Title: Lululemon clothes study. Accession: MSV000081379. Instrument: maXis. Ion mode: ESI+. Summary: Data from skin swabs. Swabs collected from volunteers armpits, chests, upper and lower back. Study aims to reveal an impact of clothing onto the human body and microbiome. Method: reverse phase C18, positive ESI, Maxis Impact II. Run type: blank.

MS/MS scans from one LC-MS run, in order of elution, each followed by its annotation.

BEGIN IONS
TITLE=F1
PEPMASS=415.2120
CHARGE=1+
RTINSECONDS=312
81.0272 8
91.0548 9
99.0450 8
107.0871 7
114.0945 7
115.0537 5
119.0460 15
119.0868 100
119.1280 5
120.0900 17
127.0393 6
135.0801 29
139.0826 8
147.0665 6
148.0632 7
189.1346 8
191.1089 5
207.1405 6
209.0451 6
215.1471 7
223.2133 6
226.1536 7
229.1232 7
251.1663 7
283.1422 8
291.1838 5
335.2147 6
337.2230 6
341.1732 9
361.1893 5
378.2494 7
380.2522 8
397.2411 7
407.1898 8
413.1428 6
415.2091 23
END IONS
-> Ion formula C24H31O6+; adduct and structure open.
Fragment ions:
- m/z 91.0548 C7H7+
- m/z 99.0450 C5H7O2+
- m/z 107.0871 C8H11+
- m/z 115.0537 C9H7+
- m/z 119.0868 C9H11+
- m/z 127.0393 C6H7O3+
- m/z 135.0801 C9H11O+
- m/z 147.0665 C6H11O4+
- m/z 191.1089 C12H15O2+
- m/z 207.1405 C13H19O2+
- m/z 209.0451 C10H9O5+
- m/z 229.1232 C15H17O2+
- m/z 251.1663 C15H23O3+
- m/z 341.1732 C21H25O4+ (loss of C3H6O2)
- m/z 415.2091 precursor

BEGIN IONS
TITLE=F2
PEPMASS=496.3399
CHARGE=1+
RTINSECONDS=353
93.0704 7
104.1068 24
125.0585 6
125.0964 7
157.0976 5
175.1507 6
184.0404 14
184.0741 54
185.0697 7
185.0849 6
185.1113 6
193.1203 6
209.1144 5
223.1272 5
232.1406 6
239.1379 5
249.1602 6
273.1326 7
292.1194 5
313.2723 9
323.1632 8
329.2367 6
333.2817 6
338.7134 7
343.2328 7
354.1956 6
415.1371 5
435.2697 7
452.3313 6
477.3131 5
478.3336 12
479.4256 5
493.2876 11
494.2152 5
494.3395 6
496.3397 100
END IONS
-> [M+H]+ of LPC 16:0, C24H50NO7P (rule-based lipid annotation). Branching and the place of the chain on the backbone are not determined.
Fragment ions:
- m/z 93.0704 C7H9+
- m/z 104.1068 C5H14NO+
- m/z 125.0585 C7H9O2+
- m/z 125.0964 C8H13O+
- m/z 193.1203 C12H17O2+
- m/z 249.1602 C12H26O3P+
- m/z 313.2723 C19H37O3+
- m/z 323.1632 C14H28O6P+
- m/z 333.2817 C22H37O2+
- m/z 478.3336 C24H49NO6P+ (loss of H2O)
- m/z 496.3397 precursor

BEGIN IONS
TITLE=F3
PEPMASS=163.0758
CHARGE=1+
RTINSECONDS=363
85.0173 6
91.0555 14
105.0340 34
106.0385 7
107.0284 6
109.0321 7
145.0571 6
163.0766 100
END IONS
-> C10H11O2+; most likely C10H10O2 as [M+H]+. No structure assigned.
Chance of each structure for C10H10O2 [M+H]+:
- Benzoylacetone, CC(=O)CC(=O)c1ccccc1, p=0.30
- 3,6-dimethyl-1,4-benzodioxine, CC1=COc2ccc(C)cc2O1, p=0.14
- Allyl benzoate, C=CCOC(=O)c1ccccc1, p=0.11
- other, p=0.45
Fragment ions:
- m/z 91.0555 C7H7+ (loss of C3H4O2)
- m/z 105.0340 C7H5O+ (loss of C3H6O)
- m/z 163.0766 precursor

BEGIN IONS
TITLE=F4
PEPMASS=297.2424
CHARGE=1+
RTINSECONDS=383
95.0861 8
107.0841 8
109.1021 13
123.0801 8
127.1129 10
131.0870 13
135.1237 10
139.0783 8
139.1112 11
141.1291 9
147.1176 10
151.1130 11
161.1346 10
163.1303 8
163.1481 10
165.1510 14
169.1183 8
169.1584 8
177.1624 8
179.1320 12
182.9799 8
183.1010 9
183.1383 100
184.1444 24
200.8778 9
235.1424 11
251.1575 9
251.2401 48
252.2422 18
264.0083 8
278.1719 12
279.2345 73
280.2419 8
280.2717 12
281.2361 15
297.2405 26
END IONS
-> Ion formula probably C18H33O3+.
Fragment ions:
- m/z 95.0861 C7H11+
- m/z 107.0841 C8H11+
- m/z 109.1021 C8H13+
- m/z 123.0801 C8H11O+
- m/z 127.1129 C8H15O+
- m/z 131.0870 C10H11+
- m/z 139.1112 C9H15O+
- m/z 141.1291 C9H17O+
- m/z 147.1176 C11H15+
- m/z 151.1130 C10H15O+
- m/z 163.1481 C12H19+
- m/z 169.1584 C11H21O+
- m/z 177.1624 C13H21+
- m/z 183.1010 C10H15O3+
- m/z 183.1383 C11H19O2+
- m/z 251.2401 C17H31O+ (loss of CH2O2)
- m/z 279.2345 C18H31O2+ (loss of H2O)
- m/z 297.2405 precursor

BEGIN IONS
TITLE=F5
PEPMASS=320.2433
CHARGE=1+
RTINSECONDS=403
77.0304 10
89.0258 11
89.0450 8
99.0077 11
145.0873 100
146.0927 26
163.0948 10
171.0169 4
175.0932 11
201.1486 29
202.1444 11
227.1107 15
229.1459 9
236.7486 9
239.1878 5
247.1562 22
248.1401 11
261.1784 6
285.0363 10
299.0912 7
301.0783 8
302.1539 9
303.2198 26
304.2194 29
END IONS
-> C16H34NO5+; most likely C16H30O5 as [M+NH4]+. No structure assigned.
Fragment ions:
- m/z 99.0077 C4H3O3+
- m/z 145.0873 C7H13O3+
- m/z 163.0948 C7H15O4+
- m/z 201.1486 C11H21O3+
- m/z 202.1444 C10H20NO3+
- m/z 247.1562 C12H23O5+ (loss of C4H11N)
- m/z 303.2198 C16H31O5+ (loss of NH3)

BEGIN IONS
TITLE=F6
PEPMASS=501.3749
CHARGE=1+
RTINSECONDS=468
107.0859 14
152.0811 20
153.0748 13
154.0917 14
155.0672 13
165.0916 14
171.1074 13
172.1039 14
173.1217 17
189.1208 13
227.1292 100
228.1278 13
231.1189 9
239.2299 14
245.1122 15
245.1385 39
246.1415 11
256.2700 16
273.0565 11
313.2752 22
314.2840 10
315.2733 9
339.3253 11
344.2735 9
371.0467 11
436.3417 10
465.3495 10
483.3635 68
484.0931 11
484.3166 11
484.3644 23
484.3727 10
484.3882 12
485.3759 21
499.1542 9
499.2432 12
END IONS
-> Ion formula C28H53O7+; adduct and structure open. This ion alone may not settle the call.
Fragment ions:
- m/z 107.0859 C8H11+
- m/z 153.0748 C5H13O5+
- m/z 165.0916 C10H13O2+
- m/z 227.1292 C12H19O4+
- m/z 245.1385 C12H21O5+
- m/z 313.2752 C19H37O3+
- m/z 339.3253 C22H43O2+
- m/z 483.3635 C28H51O6+ (loss of H2O)
